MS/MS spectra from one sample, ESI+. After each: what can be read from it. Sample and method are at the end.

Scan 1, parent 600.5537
89.0592 [8.06]; 133.0860 [20.51]; 299.2549 [14.79]; 313.2734 [41.47] = C19H37O3+; 327.2933 [34.40] = C23H37N+•; 341.3037 [15.02] = C21H41O3+; 383.3168 [13.49]; 415.2520 [55.61]; 471.3096 [6.29]; 471.3402 [13.17]; 565.5186 [100.00] = C36H69O4+; 583.4448 [9.99]; 583.5344 [11.99]; 600.5448 [26.67]
Result: The ion is C36H74NO5+. Class: Glycerolipids. Estimated probability 0.99. Eluted at 8.1 min.

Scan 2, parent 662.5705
203.1764 [5.55]; 269.2259 [9.29] = C20H29+; 287.2352 [19.79] = C20H31O+; 341.3047 [92.53] = C21H41O3+; 361.2734 [18.44] = C23H37O3+; 627.5331 [22.80] = C41H71O4+; 645.5419 [39.33] = C41H73O5+; 662.5696 [100.00] = C41H76NO5+ precursor
Result: Level 3: DG 18:0_20:4 | C41H72O5 | [M+NH4]+. Eluted at 8.1 min.

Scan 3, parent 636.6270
252.2704 [4.06] = C17H34N+; 264.2683 [48.27] = C18H34N+; 282.2769 [10.17] = C18H36NO+; 600.6042 [11.57] = C41H78NO+; 618.6202 [100.00] = C41H80NO2+; 619.5209 [3.10]; 636.6237 [33.28] = C41H82NO3+ precursor
Result: Fragments are those of a ceramide. Mass fits Cer 18:1;O2/23:0, C41H81NO3, as [M+H]+. Eluted at 8.6 min.

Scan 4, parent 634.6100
133.0871 [4.83]; 165.0905 [5.47] = C10H13O2+; 250.2457 [3.04]; 262.2520 [45.69] = C18H32N+; 264.2731 [10.82]; 265.2682 [4.69]; 277.2163 [3.20]; 280.2676 [4.82]; 282.2798 [4.73] = C18H36NO+; 429.3862 [3.56]; 598.5920 [10.24] = C41H76NO+; 616.6013 [100.00] = C41H78NO2+; 617.3842 [12.28]; 617.4046 [9.89]
Result: Ion C41H80NO3+, likely [M+H]+ of C41H79NO3; structure open. Estimated probability 0.95. Eluted at 8.3 min.

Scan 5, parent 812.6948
264.2684 [24.43] = C18H34N+; 282.2787 [2.34]; 614.6199 [13.56] = C42H80NO+; 616.6378 [2.05]; 632.6316 [44.07] = C42H82NO2+; 650.6424 [6.19] = C42H84NO3+; 794.6839 [100.00] = C48H92NO7+; 812.6928 [43.85] = C48H94NO8+ precursor
Result: The ion is C48H94NO8+. Class: Sphingolipids. Estimated probability 1.00. Eluted at 8.3 min.

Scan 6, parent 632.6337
252.2685 [4.15] = C17H34N+; 264.2682 [38.72] = C18H34N+; 282.2780 [5.23] = C18H36NO+; 368.3964 [0.81]; 441.3245 [1.05]; 559.3907 [1.42]; 602.6327 [1.04]; 614.6216 [8.41] = C42H80NO+; 632.6317 [100.00] = C42H82NO2+ precursor
Result: The ion is C42H82NO2+. Class: Sphingolipids. Estimated probability 1.00. Eluted at 8.8 min.

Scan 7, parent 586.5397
239.2379 [2.03]; 313.2736 [100.00] = C19H37O3+; 341.3060 [2.26]; 551.5017 [97.90] = C35H67O4+; 569.5086 [7.53]; 586.5371 [29.35] = C35H72NO5+ precursor
Result: Fragments are those of a diacylglycerol. Mass fits DG 16:0_16:0, C35H68O5, as [M+NH4]+. Eluted at 7.8 min.

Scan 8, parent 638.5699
263.2368 [3.71]; 337.2727 [42.92] = C21H37O3+; 339.2905 [5.20] = C21H39O3+; 341.3044 [53.37] = C21H41O3+; 565.2497 [2.71]; 603.5327 [100.00] = C39H71O4+; 621.3145 [2.12]; 621.5469 [8.24] = C39H73O5+; 638.5705 [54.74] = C39H76NO5+ precursor
Result: Head-group and chain ions give diacylglycerol: DG 18:0_18:2, C39H72O5, [M+NH4]+. Chain lengths come from the fragments; sn-positions and double-bond positions are open. Eluted at 8.1 min.

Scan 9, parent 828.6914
252.2680 [2.29]; 264.2680 [15.64] = C18H34N+; 618.6158 [5.87] = C41H80NO2+; 630.6173 [35.13] = C42H80NO2+; 632.6340 [4.68] = C42H82NO2+; 648.6279 [40.31] = C42H82NO3+; 666.6357 [3.90]; 810.6797 [100.00] = C48H92NO8+; 828.6887 [38.18] = C48H94NO9+ precursor
Result: Ion C48H94NO9+, likely [M+H]+ of C48H93NO9; structure open. Class: Sphingolipids. Estimated probability 1.00. Eluted at 8.1 min.

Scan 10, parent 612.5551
313.2717 [53.12] = C19H37O3+; 339.2887 [52.15] = C21H39O3+; 577.5151 [100.00] = C37H69O4+; 595.5238 [8.32]; 612.5546 [51.32] = C37H74NO5+ precursor
Result: Fragments are those of a diacylglycerol. Mass fits DG 16:0_18:1, C37H70O5, as [M+NH4]+. Eluted at 7.8 min.

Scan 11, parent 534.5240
88.1141 [2.20]; 93.0724 [2.55]; 100.1146 [1.47]; 133.0823 [5.46]; 233.1883 [2.24] = C16H25O+; 264.2660 [20.83]; 282.2787 [5.10] = C18H36NO+; 294.2800 [7.68] = C19H36NO+; 404.2385 [2.95]; 405.2434 [7.67]; 516.5186 [26.98]; 516.5540 [2.66]; 517.3609 [13.67]; 534.5240 [100.00] = C35H68NO2+ precursor
Result: Head-group and chain ions give ceramide: Cer 18:1;O2/17:0, C35H69NO3, [M+H-H2O]+. Double-bond positions are not determined. Eluted at 8.5 min.

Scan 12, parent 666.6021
293.2791 [2.03]; 339.2888 [18.66] = C21H39O3+; 341.3022 [17.25] = C21H41O3+; 365.3049 [20.58] = C23H41O3+; 367.3208 [18.54] = C23H43O3+; 537.3059 [3.17]; 631.5649 [100.00] = C41H75O4+; 649.4398 [14.58]; 649.5711 [8.57] = C41H77O5+; 666.6064 [73.58] = C41H80NO5+ precursor
Result: Ion C41H80NO5+, likely [M+NH4]+ of C41H76O5; structure open. Class: Glycerolipids. Estimated probability 0.98. Eluted at 8.5 min.

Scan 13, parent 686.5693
293.2262 [7.36] = C22H29+; 311.2367 [9.91] = C22H31O+; 341.3049 [100.00] = C21H41O3+; 385.2724 [17.88] = C25H37O3+; 651.5321 [12.21] = C43H71O4+; 669.5402 [21.94] = C43H73O5+; 686.5694 [86.47] = C43H76NO5+ precursor
Result: [M+NH4]+ of DG 18:0_22:6, C43H72O5 (rule-based lipid annotation). Chain lengths come from the fragments; sn-positions and double-bond positions are open. Eluted at 7.9 min.

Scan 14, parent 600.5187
89.0593 [20.94]; 133.0852 [18.48]; 165.0880 [6.17]; 177.1169 [20.24]; 355.2799 [27.16]; 383.3158 [91.80] = C23H43O4+; 411.3423 [16.24]; 415.2545 [100.00]; 439.3777 [89.89] = C27H51O4+; 439.4132 [3.36]; 467.4125 [6.92]; 471.3342 [17.39]; 583.4551 [9.67]
Result: Lipid: TG 32:0 (C35H66O6, [M+NH4]+). Eluted at 7.8 min.

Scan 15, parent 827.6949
184.0718 [29.66] = C5H15NO4P+; 197.0802 [32.49]; 351.1289 [5.54]; 437.1958 [11.12]; 445.3640 [4.99]; 632.6285 [4.46]; 652.5323 [4.53]; 745.5750 [4.84]; 778.6160 [8.24]; 809.6141 [8.41]; 810.5874 [21.87]; 810.6160 [56.92]; 816.7078 [11.82]; 827.7007 [100.00] = C48H96N2O6P+ precursor
Result: sphingomyelin; SM 43:2;O2; C48H95N2O6P; [M+H]+. Sum composition; the individual chains are not resolved. Eluted at 8.3 min.

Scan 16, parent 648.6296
250.2523 [2.20]; 252.2689 [2.74]; 262.2528 [12.21] = C18H32N+; 264.2683 [27.78] = C18H34N+; 282.2795 [3.11]; 612.6013 [8.93]; 630.6149 [100.00] = C42H80NO2+; 648.6246 [24.88] = C42H82NO3+ precursor
Result: The ion is C42H82NO3+. Class: Sphingolipids. Estimated probability 1.00. Eluted at 8.5 min.

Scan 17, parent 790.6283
124.9975 [0.75]; 184.0731 [22.73] = C5H15NO4P+; 185.0781 [0.51]; 605.5490 [2.25] = C39H73O4+; 649.5114 [2.07] = C36H74O7P+; 790.6261 [100.00] = C44H89NO8P+ precursor
Result: phosphatidylcholine; PC 36:0; C44H88NO8P; [M+H]+. Only the total of carbons and double bonds is known. Eluted at 8.0 min.

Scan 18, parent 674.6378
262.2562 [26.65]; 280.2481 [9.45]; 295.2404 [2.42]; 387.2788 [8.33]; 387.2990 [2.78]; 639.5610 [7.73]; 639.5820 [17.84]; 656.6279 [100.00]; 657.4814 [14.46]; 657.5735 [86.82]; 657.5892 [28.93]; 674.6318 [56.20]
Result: No annotation. Eluted at 8.6 min.

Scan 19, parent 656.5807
183.1730 [1.56]; 281.0061 [1.88]; 309.0463 [4.59]; 325.0448 [1.90]; 383.3184 [17.27] = C23H43O4+; 411.3432 [11.34]; 439.3772 [55.22] = C27H51O4+; 467.4103 [6.59] = C29H55O4+; 467.4259 [2.02]; 495.4380 [23.30] = C31H59O4+; 551.5029 [2.19]; 591.3792 [2.42]; 639.4486 [1.57]; 656.5814 [100.00] = C39H78NO6+ precursor
Result: Level 3: TG 36:0 | C39H74O6 | [M+NH4]+. Sum composition; the individual chains are not resolved. Eluted at 8.7 min.

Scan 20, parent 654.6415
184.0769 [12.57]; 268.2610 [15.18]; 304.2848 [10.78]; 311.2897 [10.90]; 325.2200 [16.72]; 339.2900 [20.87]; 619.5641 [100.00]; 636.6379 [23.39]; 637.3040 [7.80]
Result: Unassigned. Eluted at 8.5 min.

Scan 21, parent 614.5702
313.2737 [50.00] = C19H37O3+; 327.2863 [3.43]; 341.3045 [45.80] = C21H41O3+; 579.5331 [100.00] = C37H71O4+; 597.5450 [7.01] = C37H73O5+; 614.5698 [32.91] = C37H76NO5+ precursor
Result: [M+NH4]+ of DG 16:0_18:0, C37H72O5 (rule-based lipid annotation). Eluted at 8.4 min.

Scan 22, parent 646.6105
262.2520 [26.66] = C18H32N+; 264.2655 [11.72]; 280.2626 [4.09] = C18H34NO+; 282.2805 [2.26]; 387.2929 [2.98]; 598.5933 [5.35] = C41H76NO+; 610.5925 [7.78] = C42H76NO+; 628.6011 [100.00] = C42H78NO2+; 629.5429 [9.99]; 646.6118 [31.05] = C42H80NO3+ precursor
Result: Ion C42H80NO3+, likely [M+H]+ of C42H79NO3; structure open. Class: Sphingolipids. Estimated probability 0.99. Eluted at 8.1 min.

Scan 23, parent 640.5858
313.2778 [2.73]; 339.2900 [36.69] = C21H39O3+; 341.3047 [39.40] = C21H41O3+; 367.3248 [2.53]; 605.5480 [100.00] = C39H73O4+; 623.5527 [7.92]; 640.5855 [42.11] = C39H78NO5+ precursor
Result: Level 3: DG 18:0_18:1 | C39H74O5 | [M+NH4]+. Eluted at 8.4 min.

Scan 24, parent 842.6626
133.0896 [0.78]; 184.0713 [14.76]; 233.1844 [0.51]; 478.3263 [1.47] = C24H49NO6P+; 825.5236 [4.36]; 825.5656 [3.87]; 842.6576 [100.00] = C48H93NO8P+ precursor
Result: Level 3: PC 40:2 | C48H92NO8P | [M+H]+. Eluted at 8.1 min.

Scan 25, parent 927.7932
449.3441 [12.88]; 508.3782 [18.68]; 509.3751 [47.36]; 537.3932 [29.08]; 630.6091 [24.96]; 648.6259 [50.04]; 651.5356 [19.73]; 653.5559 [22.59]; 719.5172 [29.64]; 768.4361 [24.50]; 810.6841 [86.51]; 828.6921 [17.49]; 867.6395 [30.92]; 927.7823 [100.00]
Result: Unassigned. Eluted at 8.2 min.

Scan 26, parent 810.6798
184.0736 [32.60]; 252.2666 [1.40] = C17H34N+; 264.2684 [12.57] = C18H34N+; 605.5317 [1.81] = C35H73O7+; 618.6070 [2.31]; 627.5383 [1.35]; 630.6151 [21.90] = C42H80NO2+; 632.6332 [3.53] = C42H82NO2+; 648.6105 [2.07] = C45H78NO+; 648.6276 [5.22] = C42H82NO3+; 648.6514 [1.69]; 751.5235 [2.41]; 793.4974 [1.79]; 810.6778 [100.00] = C48H92NO8+ precursor
Result: Level 3: HexCer 18:1;O2/24:1 | C48H91NO8 | [M+H]+. Possibly an in-source product of scan 25. Eluted at 8.2 min.

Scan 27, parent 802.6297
184.0733 [13.42] = C5H15NO4P+; 219.1767 [1.77]; 619.4699 [2.56] = C34H68O7P+; 622.5829 [0.85]; 622.6145 [12.74] = C40H80NO3+; 640.6030 [4.82] = C43H78NO2+; 640.6301 [11.07]; 661.5532 [3.96] = C38H78O6P+; 742.5044 [0.93]; 743.4636 [4.20]; 749.4791 [4.21]; 759.5182 [1.41]; 794.6100 [1.45]; 802.6282 [100.00] = C45H89NO8P+ precursor
Result: Lipid: PC 37:1 (C45H88NO8P, [M+H]+). Eluted at 7.8 min.

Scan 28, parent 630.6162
100.1150 [1.01]; 252.2688 [2.13] = C17H34N+; 262.2508 [8.04] = C18H32N+; 264.2689 [27.71] = C18H34N+; 280.2688 [4.22]; 282.2773 [1.69] = C18H36NO+; 282.2915 [1.69]; 595.5396 [2.46]; 612.5945 [10.39]; 612.6143 [2.49]; 613.4206 [0.83]; 630.6123 [100.00] = C42H80NO2+ precursor
Result: The ion is C42H80NO2+. Class: Sphingolipids. Estimated probability 1.00. Eluted at 8.5 min.

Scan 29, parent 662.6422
250.2527 [4.26] = C17H32N+; 262.2529 [28.32] = C18H32N+; 264.2686 [7.75] = C18H34N+; 280.2635 [4.14] = C18H34NO+; 614.6336 [5.47]; 626.6304 [14.59]; 644.6329 [100.00] = C43H82NO2+; 645.4657 [2.24]; 662.6379 [42.75] = C43H84NO3+ precursor
Result: Ion C43H84NO3+, likely [M+H]+ of C43H83NO3; structure open. Estimated probability 0.98. Eluted at 8.7 min.

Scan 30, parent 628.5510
127.1057 [2.62]; 183.1759 [2.51]; 201.1474 [1.32]; 341.3020 [2.57]; 342.3160 [1.72]; 355.2776 [4.67]; 383.3152 [42.04] = C23H43O4+; 411.3451 [44.58] = C25H47O4+; 413.2633 [1.89]; 439.3750 [13.87] = C27H51O4+; 467.4120 [45.24] = C29H55O4+; 523.4615 [4.43]; 593.5555 [1.70]; 628.5482 [100.00] = C37H74NO6+ precursor
Result: Level 3: TG 34:0 | C37H70O6 | [M+NH4]+. Only the total of carbons and double bonds is known. Eluted at 8.2 min.

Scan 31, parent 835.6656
184.0730 [1.77]; 652.5948 [12.66]; 776.5892 [20.34] = C44H84NNaO6P+; 833.0044 [0.62]; 835.6628 [100.00] = C47H93N2NaO6P+ precursor
Result: [M+Na]+ of SM 42:2;O2, C47H93N2O6P. Estimated probability 0.95. Eluted at 7.8 min.

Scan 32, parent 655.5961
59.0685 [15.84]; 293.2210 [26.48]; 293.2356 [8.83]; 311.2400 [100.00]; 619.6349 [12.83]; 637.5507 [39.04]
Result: Not annotated. Eluted at 8.4 min.

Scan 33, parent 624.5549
97.1006 [2.28]; 263.2443 [14.09]; 325.2770 [14.32] = C23H35N+•; 327.2914 [62.99]; 337.2728 [52.25] = C21H37O3+; 339.2913 [18.13]; 351.2921 [8.68]; 589.5181 [92.53] = C38H69O4+; 607.5386 [17.11]; 624.5577 [100.00] = C38H74NO5+ precursor
Result: The ion is C38H74NO5+. Class: Glycerolipids. Estimated probability 1.00. Eluted at 7.8 min.

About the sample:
Sample origin: Rattus norvegicus
Strain: low capacity runner (LCR)
Material: isolated skeletal muscle mitochondria (gastrocnemius)
Treatment: rest (no exercise)
Method: positive mode
Title: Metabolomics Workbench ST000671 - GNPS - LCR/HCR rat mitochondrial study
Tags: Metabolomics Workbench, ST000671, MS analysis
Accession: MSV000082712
